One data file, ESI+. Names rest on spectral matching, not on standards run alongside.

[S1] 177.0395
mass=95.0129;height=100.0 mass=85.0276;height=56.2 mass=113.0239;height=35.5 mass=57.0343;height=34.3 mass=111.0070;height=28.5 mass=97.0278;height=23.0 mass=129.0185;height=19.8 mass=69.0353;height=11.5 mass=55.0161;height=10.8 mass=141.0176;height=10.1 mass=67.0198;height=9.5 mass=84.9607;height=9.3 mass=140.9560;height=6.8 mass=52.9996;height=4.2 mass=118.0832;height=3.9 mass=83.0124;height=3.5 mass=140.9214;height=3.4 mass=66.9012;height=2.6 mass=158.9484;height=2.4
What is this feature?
[M+H]+, C6H8O6, O=C1OC(C(O)CO)C(O)=C1O, Ascorbic acid [level 2] Ambiguous: OCC(O)c1oc(O)c(O)c1O fits too. Compound class: Organoheterocyclic compounds / Dihydrofurans. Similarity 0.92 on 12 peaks. Eluted at 101 s.

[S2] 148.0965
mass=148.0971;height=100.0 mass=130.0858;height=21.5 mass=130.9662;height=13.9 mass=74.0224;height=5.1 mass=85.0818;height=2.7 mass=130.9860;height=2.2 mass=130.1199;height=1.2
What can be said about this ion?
Ion formula C6H14NO3+; adduct and structure open. Eluted at 110 s.

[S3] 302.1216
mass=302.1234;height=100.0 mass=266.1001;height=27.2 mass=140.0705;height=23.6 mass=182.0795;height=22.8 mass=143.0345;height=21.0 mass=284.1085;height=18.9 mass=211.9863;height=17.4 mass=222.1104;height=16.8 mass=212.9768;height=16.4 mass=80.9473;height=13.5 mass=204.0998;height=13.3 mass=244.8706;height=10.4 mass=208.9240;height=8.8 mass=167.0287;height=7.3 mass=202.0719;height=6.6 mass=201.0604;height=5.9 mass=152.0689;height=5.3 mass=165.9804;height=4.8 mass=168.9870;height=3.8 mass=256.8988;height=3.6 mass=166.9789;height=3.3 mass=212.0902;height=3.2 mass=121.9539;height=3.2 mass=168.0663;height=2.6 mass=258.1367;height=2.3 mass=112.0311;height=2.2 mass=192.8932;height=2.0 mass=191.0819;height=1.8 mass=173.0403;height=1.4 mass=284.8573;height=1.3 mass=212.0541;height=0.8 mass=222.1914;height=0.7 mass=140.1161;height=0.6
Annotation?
C11H21NNaO7+; most likely C11H21NO7 as [M+Na]+. No structure assigned. Eluted at 118 s.
Candidates for C11H21NO7 [M+Na]+, with the chance of each: CC(C)C(NC(C=O)C(O)C(O)C(O)CO)C(=O)O (0.12) | N-(1-deoxy-fructopyranos-1-yl)-valine betaine, CC(C)C(NCC1(O)OCC(O)C(O)C1O)C(=O)O (0.05) | other (0.83)

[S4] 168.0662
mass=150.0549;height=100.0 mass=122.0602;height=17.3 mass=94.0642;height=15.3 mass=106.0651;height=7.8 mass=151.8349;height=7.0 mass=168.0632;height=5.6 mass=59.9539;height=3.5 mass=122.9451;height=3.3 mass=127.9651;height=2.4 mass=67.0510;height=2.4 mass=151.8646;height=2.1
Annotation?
C8H10NO3+; most likely C8H9NO3 as [M+H]+. No structure assigned. Likely class: Pyridines and derivatives. Eluted at 123 s.
Candidates for C8H9NO3 [M+H]+, with the chance of each: Pyridoxal, Cc1ncc(CO)c(C=O)c1O (0.15) | other (0.85)

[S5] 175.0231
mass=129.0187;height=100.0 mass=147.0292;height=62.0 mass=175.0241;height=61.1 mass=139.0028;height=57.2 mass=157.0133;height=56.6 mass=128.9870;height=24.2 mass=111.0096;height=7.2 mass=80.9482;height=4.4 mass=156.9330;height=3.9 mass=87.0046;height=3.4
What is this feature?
Ion formula C6H7O6+; adduct and structure open. Eluted at 139 s.

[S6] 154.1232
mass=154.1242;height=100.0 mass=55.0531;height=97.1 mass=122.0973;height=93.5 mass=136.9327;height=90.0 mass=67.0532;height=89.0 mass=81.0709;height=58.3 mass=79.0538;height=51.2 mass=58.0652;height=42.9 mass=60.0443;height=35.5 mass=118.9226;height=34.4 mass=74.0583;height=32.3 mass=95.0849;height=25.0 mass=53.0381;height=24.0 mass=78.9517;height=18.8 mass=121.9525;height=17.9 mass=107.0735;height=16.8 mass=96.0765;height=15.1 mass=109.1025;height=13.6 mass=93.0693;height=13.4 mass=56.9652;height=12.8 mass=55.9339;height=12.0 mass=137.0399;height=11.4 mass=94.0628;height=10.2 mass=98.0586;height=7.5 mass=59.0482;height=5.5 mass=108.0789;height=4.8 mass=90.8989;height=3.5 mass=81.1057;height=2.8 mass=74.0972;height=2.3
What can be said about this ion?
Ion formula C9H16NO+; adduct and structure open. Eluted at 151 s.

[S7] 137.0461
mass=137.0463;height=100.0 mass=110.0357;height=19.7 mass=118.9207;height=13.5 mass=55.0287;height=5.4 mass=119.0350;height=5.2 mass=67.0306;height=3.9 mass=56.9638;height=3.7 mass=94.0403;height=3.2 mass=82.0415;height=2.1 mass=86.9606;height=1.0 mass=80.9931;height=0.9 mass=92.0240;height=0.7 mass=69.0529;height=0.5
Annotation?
C5H5N4O+; most likely C5H4N4O as [M+H]+. No structure assigned. Likely class: Imidazopyrimidines. Eluted at 152 s.
Candidates for C5H4N4O [M+H]+, with the chance of each: Hypoxanthine, Oc1ncnc2nc[nH]c12 (0.24) | Allopurinol, Oc1ncnc2n[nH]cc12 (0.16) | 3H-[1,2,4]triazolo[1,5-c]pyrimidin-7-one, O=c1cc2nc[nH]n2cn1 (0.08) | 8H-purin-2-ol, Oc1ncc2c(n1)=NCN=2 (0.07) | other (0.45)

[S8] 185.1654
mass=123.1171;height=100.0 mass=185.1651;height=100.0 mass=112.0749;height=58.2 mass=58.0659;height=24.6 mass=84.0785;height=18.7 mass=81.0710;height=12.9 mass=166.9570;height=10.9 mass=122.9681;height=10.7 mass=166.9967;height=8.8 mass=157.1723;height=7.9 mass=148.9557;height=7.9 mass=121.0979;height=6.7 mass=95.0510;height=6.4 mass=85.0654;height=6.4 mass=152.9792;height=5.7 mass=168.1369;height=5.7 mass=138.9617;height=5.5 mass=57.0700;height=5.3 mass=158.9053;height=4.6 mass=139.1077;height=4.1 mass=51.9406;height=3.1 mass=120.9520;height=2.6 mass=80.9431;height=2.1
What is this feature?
Ion formula C10H21N2O+; adduct and structure open. Eluted at 162 s.

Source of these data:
Sample origin: Mus musculus
Mass spectrometer: 6545 Q-TOF LC/MS
Health: ARDS model
Extract: chloroform-methanol-water (1:3:1)
Latitude and longitude as deposited: 40.00 N, 83.02 W
Treatment: LPS-induced ARDS, no EV
Material: bronchoalveolar lavage fluid
Title: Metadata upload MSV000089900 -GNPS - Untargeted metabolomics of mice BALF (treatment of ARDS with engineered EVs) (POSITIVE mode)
Tags: BALF, Mouse, ARDS, Extracellular vesicles
Repository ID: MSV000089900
